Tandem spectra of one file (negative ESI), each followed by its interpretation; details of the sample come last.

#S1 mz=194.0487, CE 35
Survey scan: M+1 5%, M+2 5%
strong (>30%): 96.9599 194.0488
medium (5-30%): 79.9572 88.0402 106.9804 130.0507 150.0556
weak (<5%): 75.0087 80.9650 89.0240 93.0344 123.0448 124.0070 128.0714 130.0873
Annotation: Likely formula C6H13NO4S ([M-H]-, ion C6H12NO4S-). Estimated probability 0.99. RT 123 s.

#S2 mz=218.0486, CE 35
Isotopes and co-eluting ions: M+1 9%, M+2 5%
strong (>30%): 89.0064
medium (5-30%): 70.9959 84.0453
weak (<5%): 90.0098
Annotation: Likely formula C8H13NO4S ([M-H]-, ion C8H12NO4S-). Class: Carboxylic acids and derivatives. Estimated probability 1.00. RT 123 s.
Ranked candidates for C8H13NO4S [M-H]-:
CC(=O)NC(CSC=CCO)C(=O)O (in silico) 10%
N-acetyl-S-(1Z)-propenyl-cysteine-sulfoxide, CC=CS(=O)CC(NC(C)=O)C(=O)O 9%
not listed 81%

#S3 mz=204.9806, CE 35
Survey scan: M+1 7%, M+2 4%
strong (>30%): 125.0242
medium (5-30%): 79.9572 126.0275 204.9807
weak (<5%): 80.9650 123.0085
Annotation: Likely formula C6H6O6S ([M-H]-, ion C6H5O6S-). Class: Organic sulfuric acids and derivatives. Estimated probability 1.00. RT 123 s.
Ranked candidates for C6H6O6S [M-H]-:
Pyrogallol-2-O-sulfate, O=S(=O)(O)Oc1c(O)cccc1O 6%
4-hydroxycatechol sulfate, O=S(=O)(O)Oc1cc(O)ccc1O 6%
Pyrogallol-1-O-sulphate, O=S(=O)(O)Oc1cccc(O)c1O 4%
(3,4-dihydroxyphenyl) hydrogen sulfate, O=S(=O)(O)Oc1ccc(O)c(O)c1 (in silico) 4%
not listed 80%

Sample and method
Mass spectrometer: Thermo Orbitrap Exploris 480
Study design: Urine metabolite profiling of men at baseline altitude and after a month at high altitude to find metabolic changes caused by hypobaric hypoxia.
Run type: pooled QC
Sample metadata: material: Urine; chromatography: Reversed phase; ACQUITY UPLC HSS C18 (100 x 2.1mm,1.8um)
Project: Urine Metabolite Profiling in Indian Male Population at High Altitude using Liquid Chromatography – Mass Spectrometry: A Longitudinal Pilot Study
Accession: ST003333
